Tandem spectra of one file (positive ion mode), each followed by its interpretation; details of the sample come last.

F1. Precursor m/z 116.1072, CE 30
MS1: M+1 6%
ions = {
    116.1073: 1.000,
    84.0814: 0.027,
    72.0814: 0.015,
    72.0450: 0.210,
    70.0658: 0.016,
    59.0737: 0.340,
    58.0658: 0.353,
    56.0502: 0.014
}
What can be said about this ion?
Ion formula C6H14NO+; adduct and structure open. Retention 480 s.
Ranked candidates for C6H14NO [M]+: Acetonyltrimethylammonium, CC(=O)C[N+](C)(C)C, p=36%; 2-methoxyethenyl(trimethyl)azanium, COC=C[N+](C)(C)C, p=4%; trimethyl(prop-2-enoxy)azanium, C=CCO[N+](C)(C)C, p=3%; none of these, p=57%
Fragment ions: 56.0502 C3H6N+ loss of C3H8O; 58.0658 C3H8N+ loss of C3H6O; 70.0658 C4H8N+ loss of C2H6O; 72.0450 C3H6NO+ loss of C3H8; 72.0814 C4H10N+ loss of C2H4O; 84.0814 C5H10N+ loss of CH4O; 116.1073 precursor

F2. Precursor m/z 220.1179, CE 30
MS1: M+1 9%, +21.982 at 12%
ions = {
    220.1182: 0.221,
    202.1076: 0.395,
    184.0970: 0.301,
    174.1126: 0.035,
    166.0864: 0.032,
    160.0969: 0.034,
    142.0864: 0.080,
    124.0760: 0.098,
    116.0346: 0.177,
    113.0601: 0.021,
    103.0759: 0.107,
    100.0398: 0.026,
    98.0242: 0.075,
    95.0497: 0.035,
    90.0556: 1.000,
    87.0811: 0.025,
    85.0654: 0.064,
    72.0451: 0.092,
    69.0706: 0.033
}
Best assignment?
Putatively pantothenic acid (C9H17NO5, [M+H]+): CC(C)(CO)C(O)C(=O)NCCC(=O)O. Retention 487 s.
Fragment ions: 69.0706 C5H9+; 72.0451 C3H6NO+; 85.0654 C5H9O+; 87.0811 C5H11O+; 90.0556 C3H8NO2+; 95.0497 C6H7O+; 98.0242 C4H4NO2+; 100.0398 C4H6NO2+; 103.0759 C5H11O2+ from *C(O)C(C)(C)CO; 113.0601 C6H9O2+; 116.0346 C4H6NO3+ from *C(=O)NCCC(=O)O; 124.0760 C7H10NO+ loss of C2H8O4; 142.0864 C7H12NO2+ loss of C2H6O3; 160.0969 C7H14NO3+ from *CNC(=O)C(O)C(C)(C)CO; 166.0864 C9H12NO2+ loss of 3 H2O; 174.1126 C8H16NO3+ loss of CH2O2; 184.0970 C9H14NO3+ loss of 2 H2O; 202.1076 C9H16NO4+ loss of H2O; 220.1182 precursor

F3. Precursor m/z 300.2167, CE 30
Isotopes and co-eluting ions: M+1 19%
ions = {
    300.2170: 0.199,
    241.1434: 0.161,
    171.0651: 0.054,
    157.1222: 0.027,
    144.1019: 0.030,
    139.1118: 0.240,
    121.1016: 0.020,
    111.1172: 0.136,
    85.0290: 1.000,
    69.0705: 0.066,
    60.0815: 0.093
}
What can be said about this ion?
Fragments are those of a acylcarnitine. Mass fits CAR 9:1, C16H29NO4, as [M+H]+. Retention 485 s.
Fragment ions: 60.0815 C3H10N+; 69.0705 C5H9+; 85.0290 C4H5O2+; 111.1172 C8H15+; 139.1118 C9H15O+; 171.0651 C8H11O4+; 241.1434 C13H21O4+ loss of C3H9N; 300.2170 precursor

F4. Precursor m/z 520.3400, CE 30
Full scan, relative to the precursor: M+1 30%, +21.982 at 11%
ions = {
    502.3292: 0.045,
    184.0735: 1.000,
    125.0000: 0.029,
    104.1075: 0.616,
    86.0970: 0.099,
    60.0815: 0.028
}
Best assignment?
lysophosphatidylcholine; LPC 18:2; C26H50NO7P; [M+H]+. Retention 486 s.
Fragment ions: 86.0970 C5H12N+; 104.1075 C5H14NO+; 184.0735 C5H15NO4P+; 502.3292 C26H49NO6P+ loss of H2O

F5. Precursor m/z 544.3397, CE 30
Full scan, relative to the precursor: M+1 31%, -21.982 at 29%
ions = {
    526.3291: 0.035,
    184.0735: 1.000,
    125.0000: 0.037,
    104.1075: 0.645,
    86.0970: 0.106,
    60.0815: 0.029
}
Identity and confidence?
Level 3: LPC 20:4 | C28H50NO7P | [M+H]+. Retention 485 s.
Fragment ions: 86.0970 C5H12N+; 104.1075 C5H14NO+; 184.0735 C5H15NO4P+

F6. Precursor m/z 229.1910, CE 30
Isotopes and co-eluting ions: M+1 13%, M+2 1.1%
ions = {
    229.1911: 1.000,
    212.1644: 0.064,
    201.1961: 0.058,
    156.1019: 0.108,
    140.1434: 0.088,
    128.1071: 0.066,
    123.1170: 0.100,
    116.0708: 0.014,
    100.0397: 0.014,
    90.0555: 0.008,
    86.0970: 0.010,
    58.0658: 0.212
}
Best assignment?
Best ion formula, uncertain: C12H25N2O2+. Retention 480 s.
Ranked candidates for C12H24N2O2 [M+H]+: (2,2,6,6-tetramethylpiperidin-4-yl) 3-aminopropanoate, CC1(C)CC(OC(=O)CCN)CC(C)(C)N1, p=8%; 2-methoxy-N-(2,2,6,6-tetramethylpiperidin-4-yl)acetamide, COCC(=O)NC1CC(C)(C)NC(C)(C)C1, p=3%; none of these, p=89%
Fragment ions: 58.0658 C3H8N+; 86.0970 C5H12N+; 100.0397 C4H6NO2+; 116.0708 C5H10NO2+; 123.1170 C9H15+; 128.1071 C7H14NO+; 140.1434 C9H18N+ loss of C3H7NO2; 156.1019 C8H14NO2+ loss of C4H11N; 201.1961 C11H25N2O+ loss of CO; 212.1644 C12H22NO2+ loss of NH3; 229.1911 precursor

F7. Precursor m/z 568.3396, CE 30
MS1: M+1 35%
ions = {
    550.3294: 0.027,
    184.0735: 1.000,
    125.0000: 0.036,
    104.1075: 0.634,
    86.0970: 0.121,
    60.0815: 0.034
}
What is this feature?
lysophosphatidylcholine; LPC 22:6; C30H50NO7P; [M+H]+. Retention 483 s.
Fragment ions: 86.0970 C5H12N+; 104.1075 C5H14NO+; 184.0735 C5H15NO4P+

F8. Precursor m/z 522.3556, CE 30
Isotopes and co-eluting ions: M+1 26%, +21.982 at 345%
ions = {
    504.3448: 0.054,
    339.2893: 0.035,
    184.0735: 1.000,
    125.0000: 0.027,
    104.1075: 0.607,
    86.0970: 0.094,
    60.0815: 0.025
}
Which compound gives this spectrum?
Level 3: LPC 18:1 | C26H52NO7P | [M+H]+. Retention 485 s.
Fragment ions: 86.0970 C5H12N+; 104.1075 C5H14NO+; 184.0735 C5H15NO4P+

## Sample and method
Organism or sample type: Mus musculus
Instrument: Thermo Q Exactive HF-X Orbitrap
Method: HILIC positive mode
Treatment: fed (control)
Genotype: wild type
Material: Liver
Extract: acetonitrile/methanol/water 4/4/2
This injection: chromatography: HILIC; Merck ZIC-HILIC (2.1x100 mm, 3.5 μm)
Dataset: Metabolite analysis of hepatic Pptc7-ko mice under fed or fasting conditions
